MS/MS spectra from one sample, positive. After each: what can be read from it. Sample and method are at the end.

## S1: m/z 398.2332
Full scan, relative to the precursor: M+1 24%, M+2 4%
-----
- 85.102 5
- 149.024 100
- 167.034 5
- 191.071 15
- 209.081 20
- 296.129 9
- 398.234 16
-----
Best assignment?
The ion is C24H32NO4+. Class: Benzene and substituted derivatives. RT = 154 s CE 27.5.
Peak formulas, by exact mass: 398.234 C24H32NO4+ precursor | 296.129 C18H18NO3+ | 209.081 C11H13O4+ | 191.071 C11H11O3+ | 167.034 C8H7O4+ | 149.024 C8H5O3+ | 85.102 C6H13+

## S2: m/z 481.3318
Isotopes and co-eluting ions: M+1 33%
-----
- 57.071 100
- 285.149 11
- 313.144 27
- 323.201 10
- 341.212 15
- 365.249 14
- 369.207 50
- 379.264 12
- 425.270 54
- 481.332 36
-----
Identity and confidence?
The ion is C31H45O4+. RT = 240 s CE 27.5.
Peak formulas, by exact mass: 481.332 C31H45O4+ precursor | 425.270 C27H37O4+ (loss of C4H8) | 379.264 C26H35O2+ | 369.207 C23H29O4+ | 365.249 C25H33O2+ | 341.212 C22H29O3+ | 323.201 C22H27O2+ | 313.144 C19H21O4+ | 285.149 C18H21O3+ | 57.071 C4H9+

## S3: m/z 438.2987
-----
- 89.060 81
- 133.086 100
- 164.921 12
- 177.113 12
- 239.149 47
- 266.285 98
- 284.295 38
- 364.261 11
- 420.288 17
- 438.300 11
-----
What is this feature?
[M+H]+ of C21H44NO6P. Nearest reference: LPE O-16:1; the fit is partial. RT = 235 s CE 27.5.
Peak formulas, by exact mass: 438.300 C21H45NO6P+ precursor | 284.295 C18H38NO+ | 266.285 C18H36N+

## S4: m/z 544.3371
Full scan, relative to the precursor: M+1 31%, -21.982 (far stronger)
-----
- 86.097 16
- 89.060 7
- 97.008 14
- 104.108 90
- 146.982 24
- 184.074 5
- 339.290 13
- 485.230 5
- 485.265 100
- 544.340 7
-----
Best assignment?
Tentative: LPC 18:1 (C26H52NO7P, [M+Na]+). Compound class: lysophosphatidylcholine. RT = 204 s CE 27.5.
Peak formulas, by exact mass: 544.340 C26H52NNaO7P+ precursor | 485.265 C23H43NaO7P+ (loss of C3H9N) | 339.290 C21H39O3+ | 146.982 C2H5NaO4P+ | 104.108 C5H14NO+ | 86.097 C5H12N+

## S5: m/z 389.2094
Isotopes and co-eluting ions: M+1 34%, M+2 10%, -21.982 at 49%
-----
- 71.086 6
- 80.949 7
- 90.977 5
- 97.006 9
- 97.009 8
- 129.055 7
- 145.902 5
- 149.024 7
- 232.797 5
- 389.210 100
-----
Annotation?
The ion is C24H30NaO3+. This ion alone may not settle the call. RT = 292 s CE 27.5.
Peak formulas, by exact mass: 389.210 C24H30NaO3+ precursor | 149.024 C8H5O3+ | 129.055 C6H9O3+ | 71.086 C5H11+

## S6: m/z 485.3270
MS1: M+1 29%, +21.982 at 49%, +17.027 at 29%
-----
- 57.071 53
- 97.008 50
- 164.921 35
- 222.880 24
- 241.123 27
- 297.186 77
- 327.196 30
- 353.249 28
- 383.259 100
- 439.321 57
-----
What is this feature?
C30H45O5+; most likely C30H44O5 as [M+H]+. No structure assigned. Class: Benzene and substituted derivatives. RT = 273 s CE 27.5.
Peak formulas, by exact mass: 439.321 C29H43O3+ (loss of CH2O2) | 383.259 C25H35O3+ | 353.249 C24H33O2+ | 327.196 C21H27O3+ | 297.186 C20H25O2+ | 241.123 C16H17O2+ | 57.071 C4H9+

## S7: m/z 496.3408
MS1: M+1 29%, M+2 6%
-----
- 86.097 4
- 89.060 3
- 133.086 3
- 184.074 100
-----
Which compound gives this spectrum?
The ion is C24H51NO7P+. Class: Glycerophospholipids. RT = 178 s CE 27.5.
Peak formulas, by exact mass: 184.074 C5H15NO4P+

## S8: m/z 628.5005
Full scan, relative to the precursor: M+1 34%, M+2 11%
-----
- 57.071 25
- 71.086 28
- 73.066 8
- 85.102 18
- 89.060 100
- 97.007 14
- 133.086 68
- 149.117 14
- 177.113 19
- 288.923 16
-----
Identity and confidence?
C32H70NO10+; most likely C32H66O10 as [M+NH4]+. No structure assigned. Class: Organooxygen compounds. RT = 241 s CE 27.5.
Peak formulas, by exact mass: 177.113 C8H17O4+ | 149.117 C7H17O3+ | 133.086 C6H13O3+ | 89.060 C4H9O2+ | 85.102 C6H13+ | 73.066 C4H9O+ | 71.086 C5H11+ | 57.071 C4H9+
Possible structures for C32H66O10 [M+NH4]+ (probability): CCCCCCCCCCCCCCOCCOCCOCCOCCOCCOCCOCCOCCOCCO (50%) | other (50%)

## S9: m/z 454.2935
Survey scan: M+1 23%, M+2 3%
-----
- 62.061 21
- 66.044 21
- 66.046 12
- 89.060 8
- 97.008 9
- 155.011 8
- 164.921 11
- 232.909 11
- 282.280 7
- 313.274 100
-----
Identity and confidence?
Level 3: LPE 16:0 | C21H44NO7P | [M+H]+. RT = 210 s CE 27.5.
Peak formulas, by exact mass: 313.274 C19H37O3+ | 282.280 C18H36NO+ | 155.011 C3H8O5P+ | 89.060 C4H9O2+ | 62.061 C2H8NO+

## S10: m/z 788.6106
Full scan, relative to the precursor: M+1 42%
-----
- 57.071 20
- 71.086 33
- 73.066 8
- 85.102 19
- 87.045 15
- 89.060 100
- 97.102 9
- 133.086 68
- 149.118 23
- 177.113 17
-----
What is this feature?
C40H86NO13+; most likely C40H82O13 as [M+NH4]+. No structure assigned. Class: Organooxygen compounds. RT = 296 s CE 27.5.
Peak formulas, by exact mass: 177.113 C8H17O4+ | 149.118 C7H17O3+ | 133.086 C6H13O3+ | 97.102 C7H13+ | 89.060 C4H9O2+ | 87.045 C4H7O2+ | 85.102 C6H13+ | 73.066 C4H9O+ | 71.086 C5H11+ | 57.071 C4H9+
Possible structures for C40H82O13 [M+NH4]+ (probability): CCCCCCCCCCCCCCCCOCCOCCOCCOCCOCCOCCOCCOCCOCCOCCOCCOCCO (30%) | other (70%)

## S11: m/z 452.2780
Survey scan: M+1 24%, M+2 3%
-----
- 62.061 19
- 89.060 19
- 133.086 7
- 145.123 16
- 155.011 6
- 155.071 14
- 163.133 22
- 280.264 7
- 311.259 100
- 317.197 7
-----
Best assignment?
LPE 16:1, C21H42NO7P, [M+H]+; lysophosphatidylethanolamine by its class-specific fragments. RT = 141 s CE 27.5.
Peak formulas, by exact mass: 311.259 C19H35O3+ | 280.264 C18H34NO+ | 163.133 C8H19O3+ | 155.071 C8H11O3+ | 155.011 C3H8O5P+ | 145.123 C8H17O2+ | 133.086 C6H13O3+ | 89.060 C4H9O2+ | 62.061 C2H8NO+

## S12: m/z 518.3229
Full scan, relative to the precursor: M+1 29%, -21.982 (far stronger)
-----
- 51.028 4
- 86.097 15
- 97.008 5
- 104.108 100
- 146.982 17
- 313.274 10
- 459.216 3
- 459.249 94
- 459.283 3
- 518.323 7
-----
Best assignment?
LPC 16:0, C24H50NO7P, [M+Na]+ (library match). Belongs to lysophosphatidylcholine. RT = 205 s CE 27.5.
Peak formulas, by exact mass: 518.323 C24H50NNaO7P+ precursor | 459.249 C21H41NaO7P+ (loss of C3H9N) | 313.274 C19H37O3+ | 146.982 C2H5NaO4P+ | 104.108 C5H14NO+ | 86.097 C5H12N+

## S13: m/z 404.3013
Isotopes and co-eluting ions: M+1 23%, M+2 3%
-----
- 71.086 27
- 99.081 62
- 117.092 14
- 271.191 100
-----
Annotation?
The ion is C21H42NO6+. RT = 237 s CE 27.5.
Peak formulas, by exact mass: 271.191 C15H27O4+ | 117.092 C6H13O2+ | 99.081 C6H11O+ | 71.086 C5H11+

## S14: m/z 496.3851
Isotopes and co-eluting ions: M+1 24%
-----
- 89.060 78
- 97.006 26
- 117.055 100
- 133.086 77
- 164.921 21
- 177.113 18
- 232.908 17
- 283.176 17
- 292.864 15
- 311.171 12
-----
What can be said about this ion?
C25H54NO8+; most likely C25H50O8 as [M+NH4]+. No structure assigned. Class: Carboxylic acids and derivatives. RT = 164 s CE 27.5.
Peak formulas, by exact mass: 311.171 C13H27O8+ | 283.176 C12H27O7+ | 177.113 C8H17O4+ | 133.086 C6H13O3+ | 117.055 C5H9O3+ | 89.060 C4H9O2+
Possible structures for C25H50O8 [M+NH4]+ (probability): CCCCCCCCCCCCOCCOCCOCCOCCOCCOCC(=O)OC (51%) | other (49%)

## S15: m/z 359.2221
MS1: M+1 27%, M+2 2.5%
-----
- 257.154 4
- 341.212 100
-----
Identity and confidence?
C22H31O4+; most likely C22H30O4 as [M+H]+. No structure assigned. Class: Benzopyrans. RT = 210 s CE 27.5.
Peak formulas, by exact mass: 341.212 C22H29O3+ (loss of H2O) | 257.154 C17H21O2+
Possible structures for C22H30O4 [M+H]+ (probability): delta(9)-Tetrahydrocannabinolic acid, CCCCCc1cc2c(c(O)c1C(=O)O)C1C=C(C)CCC1C(C)(C)O2 (44%) | CCCCCc1cc2c(c(O)c1C(=O)O)C1C3C(CCC3(C)O2)C1(C)C (12%) | CCCCCc1cc2c3c(c1C(=O)O)OC1(C)CCC(C3C1)C(C)(C)O2 (8%) | Thca-b, CCCCCc1cc(O)c2c(c1C(=O)O)OC(C)(C)C1CCC(C)=CC21 (6%) | CCCCc1cc2c(c(O)c1C(=O)O)C1(C)C=C(C)CCC1C(C)(C)O2 (6%) | other (24%)

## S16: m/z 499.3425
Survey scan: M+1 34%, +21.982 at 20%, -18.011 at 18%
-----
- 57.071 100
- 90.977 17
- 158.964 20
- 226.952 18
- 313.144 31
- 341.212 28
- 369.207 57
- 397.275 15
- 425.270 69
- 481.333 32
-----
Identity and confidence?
C31H47O5+; most likely C31H46O5 as [M+H]+. No structure assigned. RT = 238 s CE 27.5.
Peak formulas, by exact mass: 481.333 C31H45O4+ (loss of H2O) | 425.270 C27H37O4+ (loss of C4H10O) | 397.275 C26H37O3+ | 369.207 C23H29O4+ | 341.212 C22H29O3+ | 313.144 C19H21O4+ | 57.071 C4H9+

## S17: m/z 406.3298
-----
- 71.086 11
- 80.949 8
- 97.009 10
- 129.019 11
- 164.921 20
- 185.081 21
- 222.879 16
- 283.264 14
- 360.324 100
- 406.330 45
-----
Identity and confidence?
The ion is C23H45NNaO3+. This ion alone may not settle the call. RT = 306 s CE 27.5.
Peak formulas, by exact mass: 406.330 C23H45NNaO3+ precursor | 360.324 C22H43NNaO+ (loss of CH2O2) | 283.264 C18H35O2+ | 71.086 C5H11+

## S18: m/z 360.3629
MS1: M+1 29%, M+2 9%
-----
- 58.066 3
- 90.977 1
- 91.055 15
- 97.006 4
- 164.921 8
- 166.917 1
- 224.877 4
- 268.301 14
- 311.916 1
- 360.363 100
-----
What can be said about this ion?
The ion is C25H46N+. RT = 192 s CE 27.5.
Peak formulas, by exact mass: 360.363 C25H46N+ precursor | 268.301 C18H38N+ (loss of C7H8) | 91.055 C7H7+ | 58.066 C3H8N+

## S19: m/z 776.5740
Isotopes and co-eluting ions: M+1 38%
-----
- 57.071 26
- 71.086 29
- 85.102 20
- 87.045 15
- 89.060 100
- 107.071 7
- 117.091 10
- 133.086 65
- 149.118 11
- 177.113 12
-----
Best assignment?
C38H82NO14+; most likely C38H78O14 as [M+NH4]+. No structure assigned. Class: Organooxygen compounds. RT = 158 s CE 27.5.
Peak formulas, by exact mass: 177.113 C8H17O4+ | 149.118 C7H17O3+ | 133.086 C6H13O3+ | 117.091 C6H13O2+ | 107.071 C4H11O3+ | 89.060 C4H9O2+ | 87.045 C4H7O2+ | 85.102 C6H13+ | 71.086 C5H11+ | 57.071 C4H9+
Possible structures for C38H78O14 [M+NH4]+ (probability): CCCCCCCCCCCCOCCOCCOCCOCCOCCOCCOCCOCCOCCOCCOCCOCCOCCO (47%) | other (53%)

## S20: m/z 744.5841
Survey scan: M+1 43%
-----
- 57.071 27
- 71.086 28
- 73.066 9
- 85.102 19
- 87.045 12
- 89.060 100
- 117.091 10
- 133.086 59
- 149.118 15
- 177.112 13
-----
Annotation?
C38H82NO12+; most likely C38H78O12 as [M+NH4]+. No structure assigned. RT = 301 s CE 27.5.
Peak formulas, by exact mass: 177.112 C8H17O4+ | 149.118 C7H17O3+ | 133.086 C6H13O3+ | 117.091 C6H13O2+ | 89.060 C4H9O2+ | 87.045 C4H7O2+ | 85.102 C6H13+ | 73.066 C4H9O+ | 71.086 C5H11+ | 57.071 C4H9+
Possible structures for C38H78O12 [M+NH4]+ (probability): CCCCCCCCCCCCCCCCOCCOCCOCCOCCOCCOCCOCCOCCOCCOCCOCCO (44%) | other (56%)

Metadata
Sample origin: Homo sapiens
Acquired on: Thermo Q Exactive Orbitrap
Study design: Time-resolved lipidomics of human TERT-hWA adipocyte spheroids during adipogenic differentiation, sampled at days 0, 6, 12 and 19. Lipids were separated into ACN (polar) and hexane (neutral) phases and analysed by LC-MS/MS.
Time: day 19
Treatment: adipogenic differentiation cocktail
Strain: TERT-hWA
Material: Adipocyte spheroids
Extract: ACN phase
Method: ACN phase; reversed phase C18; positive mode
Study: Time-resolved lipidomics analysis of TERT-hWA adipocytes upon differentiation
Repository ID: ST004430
